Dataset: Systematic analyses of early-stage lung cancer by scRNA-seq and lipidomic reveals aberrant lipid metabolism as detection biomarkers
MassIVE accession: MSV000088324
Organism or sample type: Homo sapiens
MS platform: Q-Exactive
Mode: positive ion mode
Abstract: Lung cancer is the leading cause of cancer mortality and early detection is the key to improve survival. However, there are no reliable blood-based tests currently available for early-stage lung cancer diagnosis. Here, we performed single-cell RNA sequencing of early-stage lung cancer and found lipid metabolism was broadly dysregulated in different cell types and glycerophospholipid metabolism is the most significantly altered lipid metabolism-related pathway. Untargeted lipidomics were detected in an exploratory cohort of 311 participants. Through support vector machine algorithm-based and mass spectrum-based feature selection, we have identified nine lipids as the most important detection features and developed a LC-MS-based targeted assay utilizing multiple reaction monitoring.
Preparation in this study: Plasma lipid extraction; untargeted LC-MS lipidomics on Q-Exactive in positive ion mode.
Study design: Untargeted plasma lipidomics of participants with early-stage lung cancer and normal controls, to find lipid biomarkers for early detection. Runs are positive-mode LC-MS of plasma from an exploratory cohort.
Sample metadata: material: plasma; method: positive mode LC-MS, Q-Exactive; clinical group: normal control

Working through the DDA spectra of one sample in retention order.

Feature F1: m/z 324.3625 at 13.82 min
30-100% | 324.3631 [precursor]
10-30% | 69.0708 [C5H9+]
0-10% | 83.0864 [C6H11+]; 97.1018 [C7H13+]; 57.0708 [C4H9+]; 55.0553 [C4H7+]; 71.0863 [C5H11+]; 85.1017 [C6H13+]; 81.0704 [C6H9+]; 111.1177 [C8H15+]; 91.9315; 95.0861 [C7H11+]; 256.8436
Assignment: Ion formula C22H46N+; adduct and structure open. Estimated probability 1.00.

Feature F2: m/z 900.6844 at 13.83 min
30-100% | 184.0739
10-30% | 86.0972 [C5H12N+]; 125.0003 [C2H6O4P+]
0-10% | 900.6855 [precursor]
Assignment: Ion formula C54H95NO7P+; adduct and structure open. Likely class: Glycerophospholipids. Estimated probability 0.93.

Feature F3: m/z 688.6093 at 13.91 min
30-100% | 653.5729 [C40H77O6+ (loss of H2O + NH3)]; 71.0864 [C5H11+]; 95.0862 [C7H11+]; 313.2740 [C19H37O3+]; 57.0708 [C4H9+]; 341.3058 [C21H41O3+]; 654.5759; 85.1020 [C6H13+]
10-30% | 81.0707 [C6H9+]; 109.1018 [C8H13+]; 97.1019 [C7H13+]; 83.0863 [C6H11+]; 67.0551 [C5H7+]; 57.0344 [C3H5O+]; 75.0449 [C3H7O2+]; 69.0707 [C5H9+]
0-10% | 59.0613; 415.3423 [C24H47O5+]; 123.1171 [C9H15+]; 91.9311; 387.3118 [C22H43O5+]; 267.2687 [C18H35O+]; 239.2378 [C16H31O+]; 91.0580; 88.1127; 55.0550 [C4H7+]; 111.1172 [C8H15+]; 137.1331 [C10H17+]
Assignment: C40H82NO7+; most likely C40H78O7 as [M+NH4]+. No structure assigned. Likely class: Glycerolipids. Estimated probability 1.00.
Possible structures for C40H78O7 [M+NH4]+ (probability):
  CCCCCCCCCCCCCCCCCC(=O)OCC(O)COCC(O)COC(=O)CCCCCCCCCCCCCCC (in silico) (11%)
  CCCCCCCCCCCCCCCCCC(=O)OCC(COC(=O)CCCCCCCCCCCCCCC)OCC(O)CO (8%)
  CCCCCCCCCCCCCCCCCC(=O)OCC(CO)OC(CO)COC(=O)CCCCCCCCCCCCCCC (6%)
  none of these (75%)

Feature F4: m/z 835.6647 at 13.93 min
30-100% | 835.6687 [precursor]; 652.6017; 86.0972 [C5H12N+]; 146.9821; 184.0739; 776.5948 [C44H84NNaO6P+ (loss of C3H9N)]
10-30% | 653.6068; 59.0613 [C2H7N2+]; 777.5995
0-10% | 88.1127 [C5H14N+]; 71.0739; 778.6565 [C47H89NO5P+ (loss of H4NNaO)]; 612.6136; 81.0707 [C6H9+]; 95.0861 [C7H11+]; 125.0002
Assignment: Ion formula C47H93N2NaO6P+; adduct and structure open. Estimated probability 0.99.

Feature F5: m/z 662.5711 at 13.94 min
30-100% | 341.3057 [C21H41O3+]; 495.2668
10-30% | 439.2035; 71.0864 [C5H11+]; 57.0708 [C4H9+]; 287.2373 [C20H31O+]; 81.0706 [C6H9+]; 95.0862 [C7H11+]; 607.3920; 67.0550 [C5H7+]; 91.0549 [C7H7+]; 119.0860 [C9H11+]; 361.2746 [C23H37O3+]; 327.0786; 203.1797 [C15H23+]; 383.1418; 342.3088; 269.2266 [C20H29+]; 105.0706 [C8H9+]; 133.1014 [C10H13+]; 93.0704 [C7H9+]; 551.3325; 69.0709 [C5H9+]; 109.1017 [C8H13+]; 79.0550 [C6H7+]; 85.1019 [C6H13+]; 627.5361 [C41H71O4+ (loss of H2O + NH3)]
0-10% | 83.0864 [C6H11+]
Assignment: Head-group and chain ions give diacylglycerol: DG 18:0_20:4, C41H72O5, [M+NH4]+.

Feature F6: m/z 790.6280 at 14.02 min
30-100% | 184.0738
10-30% | 185.0774; 86.0972 [C5H12N+]; 125.0003 [C2H6O4P+]; 186.0782
0-10% | 87.1005
Assignment: Ion formula C44H89NO8P+; adduct and structure open. Likely class: Glycerophospholipids. Estimated probability 1.00.

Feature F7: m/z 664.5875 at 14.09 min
30-100% | 629.5521 [C41H73O4+ (loss of H2O + NH3)]; 339.2898 [C21H39O3+]; 81.0707 [C6H9+]; 88.1129; 95.0864 [C7H11+]; 69.0708 [C5H9+]; 337.2725; 59.0614; 367.3210 [C23H43O3+]; 365.3070 [C23H41O3+]; 67.0551 [C5H7+]; 109.1019 [C8H13+]; 83.0864 [C6H11+]; 630.5505 [C40H72NO4+ (loss of CH6O)]; 97.1021 [C7H13+]; 121.1016 [C9H13+]; 495.2673
10-30% | 93.0705 [C7H9+]; 496.2708; 57.0707 [C4H9+]; 327.0792; 79.0550 [C6H7+]; 135.1173 [C10H15+]; 91.9290; 107.0858 [C8H11+]; 55.0551 [C4H7+]; 60.0451; 340.2957
Assignment: Ion formula C41H78NO5+; adduct and structure open. Likely class: Glycerolipids. Estimated probability 1.00.

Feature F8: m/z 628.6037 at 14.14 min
30-100% | 262.2534 [C18H32N+]; 264.2689 [C18H34N+]
10-30% | 628.6053 [precursor]; 59.0613; 82.0660 [C5H8N+]; 280.2643 [C18H34NO+]
0-10% | 263.2570; 95.0864 [C7H11+]; 81.0708 [C6H9+]; 250.2529 [C17H32N+]; 610.6007 [C42H76NO+ (loss of H2O)]; 67.0552 [C5H7+]; 282.2799 [C18H36NO+]; 89.0602; 69.0705 [C5H9+]
Assignment: Ion formula C42H78NO2+; adduct and structure open. Estimated probability 0.99.
